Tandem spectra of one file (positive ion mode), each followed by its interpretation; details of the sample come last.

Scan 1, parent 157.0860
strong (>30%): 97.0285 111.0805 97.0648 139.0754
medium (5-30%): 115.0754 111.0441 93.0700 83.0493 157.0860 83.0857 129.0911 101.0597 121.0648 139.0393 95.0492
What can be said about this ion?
Ion formula C8H13O3+; adduct and structure open. Eluted at 1.2 min.

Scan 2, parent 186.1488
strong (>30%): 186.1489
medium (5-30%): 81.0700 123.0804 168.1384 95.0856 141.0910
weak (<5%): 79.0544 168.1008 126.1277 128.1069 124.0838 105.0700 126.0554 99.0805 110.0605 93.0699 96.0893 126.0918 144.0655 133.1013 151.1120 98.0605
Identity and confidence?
Ion formula C10H20NO2+; adduct and structure open. Eluted at 1.1 min.

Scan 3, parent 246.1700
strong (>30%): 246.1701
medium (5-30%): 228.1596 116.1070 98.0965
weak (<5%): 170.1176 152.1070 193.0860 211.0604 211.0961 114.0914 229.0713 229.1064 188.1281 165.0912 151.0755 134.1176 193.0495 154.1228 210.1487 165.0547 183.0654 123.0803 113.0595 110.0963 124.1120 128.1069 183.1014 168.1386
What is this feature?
Ion formula C12H24NO4+; adduct and structure open. Eluted at 1.2 min.

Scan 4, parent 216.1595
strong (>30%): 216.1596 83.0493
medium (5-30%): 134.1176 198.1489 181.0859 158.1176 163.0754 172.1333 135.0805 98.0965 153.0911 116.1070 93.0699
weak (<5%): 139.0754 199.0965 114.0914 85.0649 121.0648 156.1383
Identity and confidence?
Ion formula C11H22NO3+; adduct and structure open. Eluted at 1.0 min.

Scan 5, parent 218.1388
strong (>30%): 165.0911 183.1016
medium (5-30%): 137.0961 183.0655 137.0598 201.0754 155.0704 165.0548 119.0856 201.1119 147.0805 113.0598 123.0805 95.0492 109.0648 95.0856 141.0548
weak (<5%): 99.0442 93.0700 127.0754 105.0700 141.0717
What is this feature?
C10H20NO4+; most likely C10H16O4 as [M+NH4]+. No structure assigned. Eluted at 1.3 min.

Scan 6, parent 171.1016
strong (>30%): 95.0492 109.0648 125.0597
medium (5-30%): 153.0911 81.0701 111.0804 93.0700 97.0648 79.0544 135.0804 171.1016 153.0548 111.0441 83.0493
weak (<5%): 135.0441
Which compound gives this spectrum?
Ion formula C9H15O3+; adduct and structure open. Eluted at 1.1 min.
Candidates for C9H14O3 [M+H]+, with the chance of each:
- nonane-2,5,8-trione, CC(=O)CCC(=O)CCC(C)=O, p=11%
- not listed, p=89%

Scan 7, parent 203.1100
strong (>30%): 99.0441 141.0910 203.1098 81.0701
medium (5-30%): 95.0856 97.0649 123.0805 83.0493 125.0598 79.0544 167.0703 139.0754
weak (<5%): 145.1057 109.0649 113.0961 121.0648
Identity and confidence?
Ion formula C10H19O2S+; adduct and structure open. Eluted at 1.1 min.

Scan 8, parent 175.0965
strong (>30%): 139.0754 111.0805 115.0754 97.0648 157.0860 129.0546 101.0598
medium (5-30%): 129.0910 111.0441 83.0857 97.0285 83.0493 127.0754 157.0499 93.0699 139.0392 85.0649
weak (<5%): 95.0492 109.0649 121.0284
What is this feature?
C8H15O4+; most likely C8H14O4 as [M+H]+. No structure assigned. Eluted at 1.2 min.

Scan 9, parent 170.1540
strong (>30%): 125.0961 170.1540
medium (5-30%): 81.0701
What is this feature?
Ion formula C10H20NO+; adduct and structure open. Eluted at 1.0 min.

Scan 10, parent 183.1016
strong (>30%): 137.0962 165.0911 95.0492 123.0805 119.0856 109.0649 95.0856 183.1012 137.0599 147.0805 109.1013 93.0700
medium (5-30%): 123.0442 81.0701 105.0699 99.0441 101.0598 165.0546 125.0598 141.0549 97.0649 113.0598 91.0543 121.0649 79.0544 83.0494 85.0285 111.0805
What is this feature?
Ion formula C10H15O3+; adduct and structure open. May be an in-source fragment of scan 5. Eluted at 1.3 min.

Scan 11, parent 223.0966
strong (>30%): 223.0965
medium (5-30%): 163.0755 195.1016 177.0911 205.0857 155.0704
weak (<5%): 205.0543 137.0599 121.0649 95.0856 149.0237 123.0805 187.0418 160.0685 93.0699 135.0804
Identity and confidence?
Ion formula C12H15O4+; adduct and structure open. Eluted at 1.4 min.

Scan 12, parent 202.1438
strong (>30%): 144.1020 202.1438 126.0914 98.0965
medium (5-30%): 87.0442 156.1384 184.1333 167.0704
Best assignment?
C10H20NO3+; most likely C10H19NO3 as [M+H]+. No structure assigned. Eluted at 1.1 min.
Candidates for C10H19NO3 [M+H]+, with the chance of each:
- CC(=O)CC(C)NC(C(=O)O)C(C)C, p=16%
- not listed, p=84%

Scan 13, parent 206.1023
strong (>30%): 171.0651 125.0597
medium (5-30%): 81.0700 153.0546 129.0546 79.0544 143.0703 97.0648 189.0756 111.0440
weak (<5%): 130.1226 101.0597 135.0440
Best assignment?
C8H16NO5+; most likely C8H12O5 as [M+NH4]+. No structure assigned. Eluted at 1.1 min.

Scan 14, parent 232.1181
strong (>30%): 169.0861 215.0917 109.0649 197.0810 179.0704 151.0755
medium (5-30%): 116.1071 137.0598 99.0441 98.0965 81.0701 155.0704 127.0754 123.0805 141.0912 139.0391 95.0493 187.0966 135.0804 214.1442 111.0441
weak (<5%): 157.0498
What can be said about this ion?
Ion formula C10H18NO5+; adduct and structure open. Eluted at 1.3 min.

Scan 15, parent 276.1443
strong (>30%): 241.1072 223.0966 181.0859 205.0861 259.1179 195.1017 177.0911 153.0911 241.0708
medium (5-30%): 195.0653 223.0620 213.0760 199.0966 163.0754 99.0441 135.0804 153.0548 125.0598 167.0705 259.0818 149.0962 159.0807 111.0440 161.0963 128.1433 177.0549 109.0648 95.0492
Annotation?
Ion formula C12H22NO6+; adduct and structure open. Eluted at 1.3 min.

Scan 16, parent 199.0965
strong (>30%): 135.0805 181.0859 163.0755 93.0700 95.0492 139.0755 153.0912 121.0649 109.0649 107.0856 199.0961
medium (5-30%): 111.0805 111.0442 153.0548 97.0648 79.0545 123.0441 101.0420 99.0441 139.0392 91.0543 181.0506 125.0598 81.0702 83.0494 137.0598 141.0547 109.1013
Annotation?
Ion formula C10H15O4+; adduct and structure open. Eluted at 1.2 min.

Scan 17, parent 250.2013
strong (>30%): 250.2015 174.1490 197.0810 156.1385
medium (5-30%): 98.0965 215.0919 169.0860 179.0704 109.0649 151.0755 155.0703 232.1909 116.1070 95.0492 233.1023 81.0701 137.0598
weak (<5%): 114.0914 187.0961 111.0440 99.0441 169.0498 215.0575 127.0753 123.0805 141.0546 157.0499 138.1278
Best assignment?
C12H28NO4+; most likely C12H27NO4 as [M+H]+. No structure assigned. Eluted at 1.1 min.

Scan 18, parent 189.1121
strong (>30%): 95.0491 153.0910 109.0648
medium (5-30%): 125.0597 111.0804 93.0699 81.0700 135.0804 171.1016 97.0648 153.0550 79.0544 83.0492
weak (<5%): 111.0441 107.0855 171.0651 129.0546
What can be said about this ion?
C9H17O4+; most likely C9H16O4 as [M+H]+. No structure assigned. Eluted at 1.0 min.

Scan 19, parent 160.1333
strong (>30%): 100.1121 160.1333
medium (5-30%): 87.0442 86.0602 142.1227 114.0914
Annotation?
Ion formula C8H18NO2+; adduct and structure open. Eluted at 1.1 min.

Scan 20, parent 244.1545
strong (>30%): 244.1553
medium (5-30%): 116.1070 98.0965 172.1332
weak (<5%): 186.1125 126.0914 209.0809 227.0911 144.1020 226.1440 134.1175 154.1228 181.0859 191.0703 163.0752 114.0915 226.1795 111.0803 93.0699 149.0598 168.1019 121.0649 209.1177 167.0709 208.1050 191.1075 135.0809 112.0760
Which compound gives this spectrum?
Ion formula C12H22NO4+; adduct and structure open. Eluted at 1.3 min.

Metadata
Source given for the study: environmental samples
Acquired on: Q Exactive
Study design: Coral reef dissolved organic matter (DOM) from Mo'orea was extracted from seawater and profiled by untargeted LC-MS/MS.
Method: Q Exactive LC-MS/MS, PPL extract
Material: seawater DOM (PPL extract)
Setting: coral reef, Mo'orea
Title: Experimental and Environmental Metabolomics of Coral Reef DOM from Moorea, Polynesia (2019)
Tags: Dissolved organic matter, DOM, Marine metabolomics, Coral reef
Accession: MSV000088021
